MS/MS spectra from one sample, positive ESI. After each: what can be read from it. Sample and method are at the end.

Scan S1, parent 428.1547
major	301.1078 [C17H17O5+]	319.1182 [C17H19O6+]	329.1026 [C18H17O6+ (loss of CH9NO4)]	329.1390	347.1133 [C18H19O7+ (loss of CH7NO3)]	365.1230 [C18H21O8+ (loss of CH5NO2)]	375.1079 [C19H19O8+ (loss of 2 H2O + NH3)]	375.1458	393.1192 [C19H21O9+ (loss of H2O + NH3)]	411.1274
Likely formula C19H22O10 ([M+NH4]+, ion C19H26NO10+). Retention time: 3.2 min.

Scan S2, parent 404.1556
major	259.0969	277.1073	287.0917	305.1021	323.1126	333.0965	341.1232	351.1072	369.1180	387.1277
Unassigned. Retention time: 2.9 min.

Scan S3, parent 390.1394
major	263.0922 [C14H15O5+]	291.0869 [C15H15O6+ (loss of CH9NO4)]	291.1231	309.0973 [C15H17O7+ (loss of CH7NO3)]	319.0815 [C16H15O7+ (loss of H9NO3)]	327.1066	337.0918 [C16H17O8+ (loss of 2 H2O + NH3)]	337.1289	355.1024 [C16H19O9+ (loss of H2O + NH3)]	355.1392
Likely formula C16H20O10 ([M+NH4]+, ion C16H24NO10+). Retention time: 2.9 min.

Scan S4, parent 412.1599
major	285.1119	303.1234 [C17H19O5+]	313.1070 [C18H17O5+ (loss of CH9NO4)]	331.1182 [C18H19O6+ (loss of CH7NO3)]	349.1295 [C18H21O7+ (loss of CH5NO2)]	359.1127 [C19H19O7+ (loss of 2 H2O + NH3)]	377.1239 [C19H21O8+ (loss of H2O + NH3)]	394.1539	395.1346 [C19H23O9+ (loss of NH3)]	412.1538
Likely formula C19H22O9 ([M+NH4]+, ion C19H26NO9+). Retention time: 3.3 min.

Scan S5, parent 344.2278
major	89.0603 [C4H9O2+]	133.0860	177.1123 [C8H17O4+]	263.0917	281.1020	309.0972	327.1077	327.2011
minor	291.0866	309.1340
heptaethylene glycol, OCCOCCOCCOCCOCCOCCOCCO or a close isomer (C14H30O8, [M+NH4]+). Retention time: 3.0 min.
Structure candidates for C14H30O8 [M+NH4]+, most likely first: heptaethylene glycol, OCCOCCOCCOCCOCCOCCOCCO, p=0.15 | none of these, p=0.85

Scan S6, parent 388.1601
major	261.1123 [C15H17O4+]	289.1073 [C16H17O5+ (loss of CH9NO4)]	307.0814 [C15H15O7+ (loss of C2H11NO2)]	307.1182 [C16H19O6+ (loss of CH7NO3)]	317.1020 [C17H17O6+ (loss of H9NO3)]	325.1288 [C16H21O7+ (loss of CH5NO2)]	335.1127 [C17H19O7+ (loss of 2 H2O + NH3)]	353.0860	353.1236 [C17H21O8+ (loss of H2O + NH3)]	371.1339 [C17H23O9+ (loss of NH3)]
Likely formula C17H22O9 ([M+NH4]+, ion C17H26NO9+). Class: Prenol lipids. Retention time: 3.1 min.

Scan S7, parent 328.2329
major	89.0603 [C4H9O2+]	133.0861	177.1122 [C8H17O4+]	247.0964	265.1079	283.1752 [C12H27O7+ (loss of C2H7N)]	293.1029	310.0923	310.1292	311.1154
Likely formula C14H30O7 ([M+NH4]+, ion C14H34NO7+). Retention time: 2.9 min.

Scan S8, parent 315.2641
major	81.0705 [C6H9+]	95.0860 [C7H11+]	126.0916 [C7H12NO+]	137.1325 [C10H17+]	143.1180 [C7H15N2O+]	161.1285 [C7H17N2O2+]	315.2641 [C17H35N2O3+ (precursor)]
minor	251.0888	280.1200	298.1295
The ion is C17H35N2O3+. Retention time: 2.9 min.

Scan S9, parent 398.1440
major	317.1027 [C17H17O6+ (loss of CH7NO3)]	317.1392	335.1138 [C17H19O7+ (loss of CH5NO2)]	345.0973 [C18H17O7+ (loss of 2 H2O + NH3)]	345.1345	363.1088 [C18H19O8+ (loss of H2O + NH3)]	363.1456	380.1329	381.1150	398.1444 [C18H24NO9+ (precursor)]
The ion is C18H24NO9+. Retention time: 3.1 min.

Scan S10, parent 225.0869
major	133.0760 [C8H9N2+ (loss of C2H4O4)]	161.0709 [C9H9N2O+ (loss of CH2O2 + H2O)]	179.0818 [C9H11N2O2+ (loss of CH2O2)]	207.0766 [C10H11N2O3+ (loss of H2O)]	207.1126	225.0871 [C10H13N2O4+ (precursor)]
minor	163.0325	179.1176	180.0892	181.0758
Likely formula C10H12N2O4 ([M+H]+, ion C10H13N2O4+). Retention time: 3.0 min.

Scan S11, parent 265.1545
major	247.1084	247.1445 [C14H19N2O2+ (loss of H2O)]	265.1555 [C14H21N2O3+ (precursor)]
minor	120.0810 [C8H10N+]	166.0863 [C9H12NO2+ (loss of C5H9NO)]	176.1068 [C11H14NO+ (loss of C3H7NO2)]	219.1136 [C12H15N2O2+ (loss of C2H6O)]	219.1501 [C13H19N2O+ (loss of CH2O2)]	220.0968 [C12H14NO3+ (loss of C2H7N)]	248.0911
The ion is C14H21N2O3+. Retention time: 3.2 min.
Structure candidates for C14H20N2O3 [M+H]+, most likely first: Valylphenylalanine, CC(C)C(N)C(=O)NC(Cc1ccccc1)C(=O)O, p=0.04 | 2-(5-aminopentanoylamino)-3-phenylpropanoic acid, NCCCCC(=O)NC(Cc1ccccc1)C(=O)O, p=0.04 | CC(C)C(NC(=O)CNCc1ccccc1)C(=O)O, p=0.04 | none of these, p=0.88

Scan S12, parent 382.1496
major	301.1077 [C17H17O5+ (loss of CH7NO3)]	318.1353 [C17H20NO5+ (loss of CH2O2 + H2O)]	319.1197	329.1026 [C18H17O6+ (loss of 2 H2O + NH3)]	346.1310	347.1143 [C18H19O7+ (loss of H2O + NH3)]	364.1026	364.1411 [C18H22NO7+ (loss of H2O)]	365.1236 [C18H21O8+ (loss of NH3)]	382.1513 [C18H24NO8+ (precursor)]
The ion is C18H24NO8+. Retention time: 3.4 min.

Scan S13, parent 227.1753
major	100.1125 [C6H14N+]	209.1649 [C12H21N2O+ (loss of H2O)]	227.1753 [C12H23N2O2+ (precursor)]
minor	83.0862 [C6H11+]	163.0753	167.0700	181.0858	209.0795
The ion is C12H23N2O2+. Retention time: 2.9 min.

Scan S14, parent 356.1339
major	275.0923 [C15H15O5+ (loss of CH7NO3)]	275.1283	293.1034 [C15H17O6+ (loss of CH5NO2)]	303.1233	321.0979 [C16H17O7+ (loss of H2O + NH3)]	321.1349	338.1243 [C16H20NO7+ (loss of H2O)]	339.1095 [C16H19O8+ (loss of NH3)]	339.1465	356.1347 [C16H22NO8+ (precursor)]
The ion is C16H22NO8+. Retention time: 3.1 min.

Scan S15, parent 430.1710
major	313.1078 [C18H17O5+]	331.1181 [C18H19O6+ (loss of CH9NO4)]	349.0916	349.1291 [C18H21O7+ (loss of CH7NO3)]	359.1130 [C19H19O7+ (loss of H9NO3)]	367.1024 [C17H19O9+ (loss of C2H9NO)]	377.0857	377.1236 [C19H21O8+ (loss of 2 H2O + NH3)]	395.0964	395.1345 [C19H23O9+ (loss of H2O + NH3)]
Likely formula C19H24O10 ([M+NH4]+, ion C19H28NO10+). Retention time: 2.9 min.

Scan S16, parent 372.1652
major	273.1124 [C16H17O4+ (loss of CH9NO4)]	291.0869 [C15H15O6+ (loss of C2H11NO2)]	291.1233 [C16H19O5+ (loss of CH7NO3)]	309.0973 [C15H17O7+ (loss of C2H9NO)]	319.0816	319.1180 [C17H19O6+ (loss of 2 H2O + NH3)]	337.0918	337.1288 [C17H21O7+ (loss of H2O + NH3)]	355.1020	355.1396 [C17H23O8+ (loss of NH3)]
Likely formula C17H22O8 ([M+NH4]+, ion C17H26NO8+). Retention time: 3.1 min.

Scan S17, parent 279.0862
major	111.0444 [C6H7O2+]	147.0916	191.0701 [C11H11O3+ (loss of C3H4O3)]	219.0652 [C12H11O4+ (loss of C2H4O2)]	221.0445 [C11H9O5+ (loss of C3H6O)]	261.0749	261.1237	279.0869 [C14H15O6+ (precursor)]
minor	233.0794	247.1079
The ion is C14H15O6+. Retention time: 3.1 min.

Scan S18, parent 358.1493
major	89.0602 [C4H9O2+]	103.0394 [C4H7O3+]	231.1017 [C14H15O3+]	249.1120 [C14H17O4+]	259.0966 [C15H15O4+ (loss of CH9NO4)]	277.1071 [C15H17O5+ (loss of CH7NO3)]	295.1182 [C15H19O6+ (loss of CH5NO2)]	305.1020 [C16H17O6+ (loss of 2 H2O + NH3)]	323.1126 [C16H19O7+ (loss of H2O + NH3)]	341.1227
Likely formula C16H20O8 ([M+NH4]+, ion C16H24NO8+). Retention time: 3.2 min.

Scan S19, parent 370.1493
major	261.1126 [C15H17O4+]	271.0970 [C16H15O4+ (loss of CH9NO4)]	289.1077 [C16H17O5+ (loss of CH7NO3)]	307.1188 [C16H19O6+ (loss of CH5NO2)]	317.1024 [C17H17O6+ (loss of 2 H2O + NH3)]	335.1136 [C17H19O7+ (loss of H2O + NH3)]	335.1494	352.1406 [C17H22NO7+ (loss of H2O)]	353.1259	370.1499 [C17H24NO8+ (precursor)]
The ion is C17H24NO8+. Retention time: 3.3 min.

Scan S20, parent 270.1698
major	89.0603	99.0445 [C5H7O2+]	103.0758 [C5H11O2+]	133.0861	196.1333 [C11H18NO2+ (loss of C3H6O2)]	210.1489 [C12H20NO2+ (loss of C2H4O2)]	252.0874	252.1242	253.1648	270.1710 [C14H24NO4+ (precursor)]
The ion is C14H24NO4+. Retention time: 3.3 min.

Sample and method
Source given for the study: environmental samples
Instrument: Q Exactive
Preparation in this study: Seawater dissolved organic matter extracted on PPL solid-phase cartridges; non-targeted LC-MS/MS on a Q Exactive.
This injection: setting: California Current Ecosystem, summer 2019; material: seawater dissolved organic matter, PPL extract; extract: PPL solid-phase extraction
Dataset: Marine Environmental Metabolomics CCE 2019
